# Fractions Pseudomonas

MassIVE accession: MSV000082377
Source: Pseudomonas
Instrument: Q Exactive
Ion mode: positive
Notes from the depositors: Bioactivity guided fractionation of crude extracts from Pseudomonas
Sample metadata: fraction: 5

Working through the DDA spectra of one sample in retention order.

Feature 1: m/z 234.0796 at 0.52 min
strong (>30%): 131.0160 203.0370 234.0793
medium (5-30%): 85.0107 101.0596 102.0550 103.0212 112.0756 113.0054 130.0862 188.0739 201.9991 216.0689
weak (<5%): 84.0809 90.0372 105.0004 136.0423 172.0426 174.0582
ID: Likely formula C9H15NO4S ([M+H]+, ion C9H16NO4S+). Estimated probability 0.76.
Peaks: m/z 234.0793 C9H16NO4S+ precursor; m/z 216.0689 C9H14NO3S+; m/z 203.0370 C8H11O4S+; m/z 188.0739 C8H14NO2S+; m/z 174.0582 C7H12NO2S+; m/z 172.0426 C7H10NO2S+; m/z 136.0423 C4H10NO2S+; m/z 131.0160 C5H7O2S+; m/z 130.0862 C6H12NO2+; m/z 113.0054 C5H5OS+; m/z 112.0756 C6H10NO+; m/z 105.0004 C3H5O2S+; m/z 103.0212 C4H7OS+; m/z 102.0550 C4H8NO2+; m/z 101.0596 C5H9O2+; m/z 90.0372 C3H8NS+; m/z 85.0107 C4H5S+; m/z 84.0809 C5H10N+

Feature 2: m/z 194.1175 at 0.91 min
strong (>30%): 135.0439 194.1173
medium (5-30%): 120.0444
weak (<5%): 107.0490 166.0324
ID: Likely formula C11H15NO2 ([M+H]+, ion C11H16NO2+). Estimated probability 0.92.
Peaks: m/z 194.1173 C11H16NO2+ precursor; m/z 135.0439 C8H7O2+; m/z 120.0444 C7H6NO+; m/z 107.0490 C7H7O+
Candidates for C11H15NO2 [M+H]+, with the chance of each: 1,3-Benzodioxolylbutanamine, CCC(N)Cc1ccc2c(c1)OCO2 0.06; CNC(C)Cc1cccc(C(=O)O)c1 (in silico) 0.05; none of these 0.89

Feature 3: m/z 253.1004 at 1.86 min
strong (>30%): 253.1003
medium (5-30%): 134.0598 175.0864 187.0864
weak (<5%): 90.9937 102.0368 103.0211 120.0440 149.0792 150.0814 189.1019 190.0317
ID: Ion formula C12H17N2O2S+; adduct and structure open. Estimated probability 0.94.
Peaks: m/z 253.1003 C12H17N2O2S+ precursor; m/z 190.0317 C10H8NOS+; m/z 189.1019 C11H13N2O+; m/z 187.0864 C11H11N2O+; m/z 175.0864 C10H11N2O+; m/z 134.0598 C8H8NO+; m/z 120.0440 C7H6NO+; m/z 103.0211 C4H7OS+; m/z 102.0368 C4H8NS+

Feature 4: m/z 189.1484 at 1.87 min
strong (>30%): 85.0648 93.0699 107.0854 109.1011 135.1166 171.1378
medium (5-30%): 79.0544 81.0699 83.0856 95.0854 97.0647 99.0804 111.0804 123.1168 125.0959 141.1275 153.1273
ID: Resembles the [M+H]+ spectrum of gamma-Decalactone (CCCCCCC1CCC(=O)O1, m/z 171.1380); the precursor differs by +H2O. 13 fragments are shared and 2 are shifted. That gives C10H21O3+. The link is tentative.
Peaks: m/z 171.1378 C10H19O2+; m/z 153.1273 C10H17O+; m/z 135.1166 C10H15+; m/z 125.0959 C8H13O+; m/z 111.0804 C7H11O+; m/z 109.1011 C8H13+; m/z 107.0854 C8H11+; m/z 99.0804 C6H11O+; m/z 97.0647 C6H9O+; m/z 95.0854 C7H11+; m/z 93.0699 C7H9+; m/z 85.0648 C5H9O+; m/z 83.0856 C6H11+; m/z 81.0699 C6H9+; m/z 79.0544 C6H7+

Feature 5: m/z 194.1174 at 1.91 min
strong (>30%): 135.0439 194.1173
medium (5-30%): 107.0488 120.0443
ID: Ion formula C11H16NO2+; adduct and structure open. Estimated probability 0.99.
Peaks: m/z 194.1173 C11H16NO2+ precursor; m/z 135.0439 C8H7O2+; m/z 120.0443 C7H6NO+; m/z 107.0488 C7H7O+

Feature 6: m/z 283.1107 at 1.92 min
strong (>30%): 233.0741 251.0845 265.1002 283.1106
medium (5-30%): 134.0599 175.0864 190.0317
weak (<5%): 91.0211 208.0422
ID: Likely formula C13H18N2O3S ([M+H]+, ion C13H19N2O3S+). Estimated probability 0.88.
Peaks: m/z 283.1106 C13H19N2O3S+ precursor; m/z 265.1002 C13H17N2O2S+; m/z 251.0845 C12H15N2O2S+; m/z 233.0741 C12H13N2OS+; m/z 208.0422 C10H10NO2S+; m/z 190.0317 C10H8NOS+; m/z 175.0864 C10H11N2O+; m/z 134.0599 C8H8NO+; m/z 91.0211 C3H7OS+

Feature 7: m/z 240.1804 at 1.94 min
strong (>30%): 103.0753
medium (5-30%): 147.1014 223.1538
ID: C10H22O5, seen as [M+NH4]+; assigned to Tetraglyme, COCCOCCOCCOCCOC. Class: Organooxygen compounds. Estimated probability 0.97.
Peaks: m/z 223.1538 C10H23O5+; m/z 147.1014 C7H15O3+ (piece *CCOCCOCCOC); m/z 103.0753 C5H11O2+ (piece *CCOCCOC)
Candidates for C10H22O5 [M+NH4]+, with the chance of each: Tetraglyme, COCCOCCOCCOCCOC 0.97; none of these 0.03

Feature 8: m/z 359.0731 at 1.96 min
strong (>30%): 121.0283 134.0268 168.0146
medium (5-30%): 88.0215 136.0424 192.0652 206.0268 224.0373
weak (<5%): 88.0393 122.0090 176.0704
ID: Likely formula C14H18N2O5S2 ([M+H]+, ion C14H19N2O5S2+). Estimated probability 0.97.
Peaks: m/z 224.0373 C10H10NO3S+; m/z 206.0268 C10H8NO2S+; m/z 192.0652 C10H10NO3+; m/z 176.0704 C10H10NO2+; m/z 168.0146 C4H10NO2S2+; m/z 136.0424 C4H10NO2S+; m/z 134.0268 C4H8NO2S+; m/z 121.0283 C7H5O2+; m/z 88.0393 C3H6NO2+; m/z 88.0215 C3H6NS+

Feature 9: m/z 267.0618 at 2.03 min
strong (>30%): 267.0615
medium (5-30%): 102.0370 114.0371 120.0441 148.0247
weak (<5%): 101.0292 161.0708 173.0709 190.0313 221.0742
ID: Likely formula C12H14N2OS2 ([M+H]+, ion C12H15N2OS2+). Estimated probability 0.91.
Peaks: m/z 267.0615 C12H15N2OS2+ precursor; m/z 221.0742 C11H13N2OS+; m/z 190.0313 C10H8NOS+; m/z 173.0709 C10H9N2O+; m/z 161.0708 C9H9N2O+; m/z 148.0247 C5H10NS2+; m/z 120.0441 C7H6NO+; m/z 114.0371 C5H8NS+; m/z 102.0370 C4H8NS+
Candidates for C12H14N2OS2 [M+H]+, with the chance of each: Oc1ccccc1C1=NC(C2NCCS2)CS1 (in silico) 0.17; none of these 0.83

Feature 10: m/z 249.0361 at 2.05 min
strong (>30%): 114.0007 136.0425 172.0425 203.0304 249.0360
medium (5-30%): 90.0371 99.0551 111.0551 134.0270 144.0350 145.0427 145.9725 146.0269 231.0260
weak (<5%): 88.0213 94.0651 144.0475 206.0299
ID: Likely formula C8H12N2O3S2 ([M+H]+, ion C8H13N2O3S2+). Estimated probability 0.95.
Peaks: m/z 249.0360 C8H13N2O3S2+ precursor; m/z 231.0260 C8H11N2O2S2+; m/z 206.0299 C7H12NO2S2+; m/z 203.0304 C7H11N2OS2+; m/z 172.0425 C7H10NO2S+; m/z 146.0269 C5H8NO2S+; m/z 145.9725 C4H4NOS2+; m/z 145.0427 C5H9N2OS+; m/z 144.0475 C6H10NOS+; m/z 136.0425 C4H10NO2S+; m/z 134.0270 C4H8NO2S+; m/z 114.0007 C4H4NOS+; m/z 111.0551 C5H7N2O+; m/z 99.0551 C4H7N2O+; m/z 94.0651 C6H8N+; m/z 90.0371 C3H8NS+; m/z 88.0213 C3H6NS+

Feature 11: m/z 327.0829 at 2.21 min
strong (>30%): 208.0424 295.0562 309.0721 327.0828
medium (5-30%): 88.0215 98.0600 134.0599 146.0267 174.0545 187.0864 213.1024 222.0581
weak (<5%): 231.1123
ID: Likely formula C14H18N2O3S2 ([M+H]+, ion C14H19N2O3S2+). Estimated probability 0.91.
Peaks: m/z 327.0828 C14H19N2O3S2+ precursor; m/z 309.0721 C14H17N2O2S2+; m/z 295.0562 C13H15N2O2S2+; m/z 231.1123 C13H15N2O2+; m/z 222.0581 C11H12NO2S+; m/z 213.1024 C13H13N2O+; m/z 208.0424 C10H10NO2S+; m/z 187.0864 C11H11N2O+; m/z 174.0545 C10H8NO2+; m/z 146.0267 C5H8NO2S+; m/z 134.0599 C8H8NO+; m/z 98.0600 C5H8NO+; m/z 88.0215 C3H6NS+

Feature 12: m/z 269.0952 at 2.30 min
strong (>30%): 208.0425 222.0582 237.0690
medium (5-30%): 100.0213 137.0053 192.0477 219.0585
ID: Likely formula C12H16N2O3S ([M+H]+, ion C12H17N2O3S+). Estimated probability 0.97.
Peaks: m/z 237.0690 C11H13N2O2S+; m/z 222.0582 C11H12NO2S+; m/z 219.0585 C11H11N2OS+; m/z 208.0425 C10H10NO2S+; m/z 192.0477 C10H10NOS+; m/z 137.0053 C7H5OS+; m/z 100.0213 C4H6NS+

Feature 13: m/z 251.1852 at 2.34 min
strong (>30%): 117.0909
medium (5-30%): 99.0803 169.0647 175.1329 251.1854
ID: Ion formula C12H27O5+; adduct and structure open. Class: Organooxygen compounds. Estimated probability 1.00.
Peaks: m/z 251.1854 C12H27O5+ precursor; m/z 175.1329 C9H19O3+; m/z 117.0909 C6H13O2+; m/z 99.0803 C6H11O+

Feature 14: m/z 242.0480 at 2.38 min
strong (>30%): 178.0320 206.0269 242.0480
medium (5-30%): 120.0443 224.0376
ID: Likely formula C10H11NO4S ([M+H]+, ion C10H12NO4S+). Estimated probability 0.98.
Peaks: m/z 242.0480 C10H12NO4S+ precursor; m/z 224.0376 C10H10NO3S+; m/z 206.0269 C10H8NO2S+; m/z 178.0320 C9H8NOS+; m/z 120.0443 C7H6NO+
Candidates for C10H11NO4S [M+H]+, with the chance of each: O=C(O)c1ccccc1NC(CS)C(=O)O (in silico) 0.08; Oc1ccccc1C1=NC(O)(C(O)O)CS1 (in silico) 0.04; none of these 0.88

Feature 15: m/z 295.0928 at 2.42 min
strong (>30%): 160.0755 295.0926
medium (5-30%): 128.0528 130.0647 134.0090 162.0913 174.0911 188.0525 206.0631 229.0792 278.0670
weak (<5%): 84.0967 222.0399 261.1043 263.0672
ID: Likely formula C14H18N2OS2 ([M+H]+, ion C14H19N2OS2+). Estimated probability 0.91.
Peaks: m/z 295.0926 C14H19N2OS2+ precursor; m/z 278.0670 C14H16NOS2+; m/z 263.0672 C13H15N2S2+; m/z 261.1043 C14H17N2OS+; m/z 229.0792 C13H13N2S+; m/z 222.0399 C11H12NS2+; m/z 206.0631 C11H12NOS+; m/z 188.0525 C11H10NS+; m/z 174.0911 C11H12NO+; m/z 162.0913 C10H12NO+; m/z 160.0755 C10H10NO+; m/z 134.0090 C4H8NS2+; m/z 130.0647 C9H8N+; m/z 128.0528 C6H10NS+

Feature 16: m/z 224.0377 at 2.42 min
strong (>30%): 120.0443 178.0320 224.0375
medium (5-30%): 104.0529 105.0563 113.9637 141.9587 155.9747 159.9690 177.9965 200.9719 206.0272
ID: Ion formula C10H10NO3S+; adduct and structure open. Estimated probability 1.00.
Peaks: m/z 224.0375 C10H10NO3S+ precursor; m/z 206.0272 C10H8NO2S+; m/z 178.0320 C9H8NOS+; m/z 141.9587 C4NO3S+; m/z 120.0443 C7H6NO+; m/z 113.9637 C3NO2S+

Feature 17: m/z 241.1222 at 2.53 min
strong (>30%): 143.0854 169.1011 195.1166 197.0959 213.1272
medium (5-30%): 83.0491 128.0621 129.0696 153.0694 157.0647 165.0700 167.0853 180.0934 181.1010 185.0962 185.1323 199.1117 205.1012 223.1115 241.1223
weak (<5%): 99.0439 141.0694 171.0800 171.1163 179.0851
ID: Ion formula C16H17O2+; adduct and structure open. Estimated probability 1.00.
Peaks: m/z 241.1223 C16H17O2+ precursor; m/z 223.1115 C16H15O+; m/z 213.1272 C15H17O+; m/z 205.1012 C16H13+; m/z 199.1117 C14H15O+; m/z 197.0959 C14H13O+; m/z 195.1166 C15H15+; m/z 185.1323 C14H17+; m/z 185.0962 C13H13O+; m/z 181.1010 C14H13+; m/z 179.0851 C14H11+; m/z 171.1163 C13H15+; m/z 171.0800 C12H11O+; m/z 169.1011 C13H13+; m/z 167.0853 C13H11+; m/z 165.0700 C13H9+; m/z 157.0647 C11H9O+; m/z 153.0694 C12H9+; m/z 143.0854 C11H11+; m/z 141.0694 C11H9+; m/z 129.0696 C10H9+; m/z 99.0439 C5H7O2+; m/z 83.0491 C5H7O+

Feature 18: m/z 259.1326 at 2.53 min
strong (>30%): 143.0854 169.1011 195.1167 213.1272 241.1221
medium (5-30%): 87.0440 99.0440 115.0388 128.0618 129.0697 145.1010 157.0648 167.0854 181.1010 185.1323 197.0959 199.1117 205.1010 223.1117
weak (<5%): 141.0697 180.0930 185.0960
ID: Ion formula C16H19O3+; adduct and structure open. Estimated probability 1.00.
Peaks: m/z 241.1221 C16H17O2+; m/z 223.1117 C16H15O+; m/z 213.1272 C15H17O+; m/z 205.1010 C16H13+; m/z 199.1117 C14H15O+; m/z 197.0959 C14H13O+; m/z 195.1167 C15H15+; m/z 185.1323 C14H17+; m/z 185.0960 C13H13O+; m/z 181.1010 C14H13+; m/z 169.1011 C13H13+; m/z 167.0854 C13H11+; m/z 157.0648 C11H9O+; m/z 145.1010 C11H13+; m/z 143.0854 C11H11+; m/z 141.0697 C11H9+; m/z 129.0697 C10H9+; m/z 115.0388 C5H7O3+; m/z 99.0440 C5H7O2+; m/z 87.0440 C4H7O2+
